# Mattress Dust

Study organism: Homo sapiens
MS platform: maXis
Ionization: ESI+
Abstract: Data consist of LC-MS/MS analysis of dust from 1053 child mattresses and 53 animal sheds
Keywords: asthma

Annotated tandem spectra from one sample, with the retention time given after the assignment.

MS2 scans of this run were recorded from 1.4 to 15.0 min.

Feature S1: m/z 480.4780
[254.2840, 205] "C17H36N+"|[255.2880, 36]|[280.2637, 911] "C18H34NO+"|[281.2672, 132]|[462.4669, 1000] "C31H60NO+ (loss of H2O)"|[463.4711, 323]
[464.4725, 48]
Call: Ion formula probably C31H62NO2+. RT 13.0 min.

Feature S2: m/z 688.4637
[296.1577, 6]|[352.7149, 21]|[353.2183, 10]|[395.2264, 5]|[433.2993, 5]|[478.2262, 5] "C20H33N5NaO7+"
[500.3809, 9]|[546.3879, 19]|[547.3894, 5]|[571.4185, 19]|[572.4220, 7]|[599.4111, 5]
[617.4246, 111]|[618.4286, 45]|[619.4288, 7]|[685.4575, 7]|[685.9465, 9]|[686.4528, 6]
[688.4636, 1000] "C35H63N5NaO7+ (precursor)"
Call: Likely formula C35H63N5O7 ([M+Na]+, ion C35H63N5NaO7+). Class: Peptidomimetics. RT 9.1 min.
Candidates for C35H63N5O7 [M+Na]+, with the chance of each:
  CCCCCCCC(C)CC(C)C1OC(=O)C(C)NC(=O)C(C)NC(=O)C(CC(C)C)NC(=O)C(C(C)C)NC(=O)CNC(=O)C1C (in silico), p=0.14
  CC(C)CCCCC(C)(C)CCCC1CC(=O)NCC(=O)NC(C(C)C)C(=O)NC(CC(C)C)C(=O)NC(C)C(=O)NC(C)C(=O)O1, p=0.08
  something else, p=0.78

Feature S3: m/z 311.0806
[92.0510, 44]|[108.0446, 604] "C6H6NO+"|[124.0499, 64] "C5H6N3O+ (loss of C7H9NO3S)"|[125.0578, 50]|[127.0488, 51] "C5H7N2O2+ (loss of C7H8N2O2S)"|[141.0532, 102]
[154.0613, 144] "C6H8N3O2+ (loss of C6H7NO2S)"|[155.0690, 73]|[156.0110, 344] "C6H6NO2S+ (loss of C6H9N3O2)"|[156.0765, 1000] "C6H10N3O2+ (loss of C6H5NO2S)"|[157.0158, 48]|[157.0483, 44] "C7H9O4+ (loss of C5H6N4S)"
[157.0769, 72]|[173.0580, 148]|[218.0235, 143] "C6H8N3O4S+ (loss of C6H7N)"|[230.0803, 105]|[245.1024, 170] "C12H13N4O2+ (loss of H2O2S)"|[246.1036, 34]
[311.0826, 190] "C12H15N4O4S+ (precursor)"
Call: [M+H]+ of C12H14N4O4S: Sulfadimethoxine, COc1cc(NS(=O)(=O)c2ccc(N)cc2)nc(OC)n1, or an isomer much like it. RT 5.2 min.
Candidates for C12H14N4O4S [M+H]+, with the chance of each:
  Sulfadimethoxine, COc1cc(NS(=O)(=O)c2ccc(N)cc2)nc(OC)n1, p=0.43
  sulphamoprine, COc1cc(OC)nc(NS(=O)(=O)c2ccc(N)cc2)n1, p=0.09
  Sulfadoxine, COc1ncnc(NS(=O)(=O)c2ccc(N)cc2)c1OC, p=0.05
  something else, p=0.43

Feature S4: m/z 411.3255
[145.0640, 43] "C10H9O+"|[145.1011, 45] "C11H13+"|[147.0835, 46]|[147.1185, 35]|[158.0713, 56]|[173.0956, 1000] "C12H13O+"
[174.0977, 184]|[175.1116, 312] "C12H15O+"|[176.1166, 65]|[187.1104, 49] "C13H15O+"|[189.1278, 31]|[191.1063, 796] "C12H15O2+"
[192.1101, 68]|[193.1167, 37]|[201.1272, 57] "C14H17O+"|[213.1250, 82] "C15H17O+ (loss of C13H26O)"|[215.1430, 67] "C15H19O+ (loss of C13H24O)"|[241.1576, 60] "C17H21O+ (loss of C11H22O)"
[269.1876, 35]|[323.2348, 48] "C23H31O+ (loss of C5H12O)"|[393.3145, 139] "C28H41O+ (loss of H2O)"|[394.3140, 59]|[411.3263, 84] "C28H43O2+ (precursor)"
Call: The ion is C28H43O2+. RT 10.5 min.

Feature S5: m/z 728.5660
[133.1031, 72]|[247.2375, 74]|[259.2401, 125] "C19H31+"|[272.2564, 168] "C16H34NO2+"|[273.2625, 83]|[276.2675, 1000] "C19H34N+"
[277.2701, 181]|[278.2693, 54]|[294.2806, 117] "C19H36NO+"|[310.2685, 60]|[350.3009, 55]|[368.3134, 113] "C22H42NO3+"
[530.4925, 264] "C35H64NO2+ (loss of C6H14O7)"|[531.4941, 103]|[532.5074, 100] "C35H66NO2+ (loss of C6H12O7)"|[533.5065, 55] "C39H65+ (loss of C2H13NO9)"|[548.5067, 166] "C35H66NO3+ (loss of C6H12O6)"|[710.5521, 76] "C41H76NO8+ (loss of H2O)"
Call: [M+H]+ of HexCer 35:2;O3, C41H77NO9. RT 12.0 min.

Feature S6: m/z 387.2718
[178.1191, 245] "C9H17NNaO+"|[205.1310, 1000]|[206.1343, 120]
Call: The ion is C20H36N4NaO2+. RT 5.0 min.

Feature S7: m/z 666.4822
[157.1339, 198] "C8H17N2O+"|[161.0921, 491] "C6H13N2O3+"|[185.1280, 468] "C9H17N2O2+"|[185.1645, 206] "C10H21N2O+"|[213.1593, 301] "C11H21N2O2+"|[229.1543, 220] "C11H21N2O3+"
[237.2214, 203] "C16H29O+"|[266.2473, 282] "C17H32NO+"|[274.1755, 203] "C12H24N3O4+"|[294.2427, 805] "C18H32NO2+"|[295.2459, 179]|[312.2527, 394] "C18H34NO3+"
[365.3131, 133]|[383.2896, 241]|[393.3109, 630]|[394.3154, 155]|[411.3213, 1000]|[412.3247, 268]
[426.3331, 168]|[454.3304, 308] "C24H44N3O5+"|[454.3609, 451]|[455.3637, 145]|[482.3592, 283]|[506.3951, 221]
[508.3745, 199]|[524.4058, 528]|[525.4031, 435]|[526.4074, 140]|[553.3962, 283]|[567.4435, 271] "C31H59N4O5+ (loss of C4H5NO2)"
[595.4428, 444] "C32H59N4O6+ (loss of C3H5NO)"|[596.4432, 156]|[621.4582, 130] "C34H61N4O6+ (loss of CH3NO)"|[638.4853, 457] "C34H64N5O6+ (loss of CO)"|[639.4858, 198]|[666.4792, 365] "C35H64N5O7+ (precursor)"
Call: Likely formula C35H63N5O7 ([M+H]+, ion C35H64N5O7+). RT 9.1 min.
Candidates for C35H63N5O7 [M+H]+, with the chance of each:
  CC(C)CCCCC(C)(C)CCCC1CC(=O)NCC(=O)NC(C(C)C)C(=O)NC(CC(C)C)C(=O)NC(C)C(=O)NC(C)C(=O)O1, p=0.15
  CCCCCCCC(C)CC(C)C1OC(=O)C(C)NC(=O)C(C)NC(=O)C(CC(C)C)NC(=O)C(C(C)C)NC(=O)CNC(=O)C1C (in silico), p=0.07
  something else, p=0.78

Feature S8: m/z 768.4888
[107.0821, 54]|[111.0802, 93] "C7H11O+"|[121.1022, 44] "C9H13+"|[125.0604, 47] "C7H9O2+"|[125.0958, 86] "C8H13O+"|[143.0707, 206] "C7H11O3+"
[149.0963, 42] "C10H13O+"|[167.1061, 736] "C10H15O2+"|[168.1094, 66]|[181.1224, 218] "C11H17O2+"|[185.1170, 1000] "C10H17O3+"|[186.1188, 82]
[199.1335, 306] "C11H19O3+"|[200.1364, 39]|[203.1261, 114] "C10H19O4+"|[327.1802, 47] "C17H27O6+"|[351.2210, 63]|[365.2268, 52]
[369.2263, 417] "C20H33O6+"|[370.2293, 72]|[371.2323, 39]|[383.2407, 209]|[384.2493, 41]|[553.3349, 62] "C30H49O9+"
[567.3485, 63]|[768.4871, 408] "C41H70NO12+ (precursor)"
Call: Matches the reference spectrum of Monactin. Formula C41H66O12, ion [M+NH4]+, structure CCC1CC2CCC(O2)C(C)C(=O)OC(C)CC2CCC(O2)C(C)C(=O)OC(C)CC2CCC(O2)C(C)C(=O)OC(C)CC2CCC(O2)C(C)C(=O)O1. RT 10.9 min.
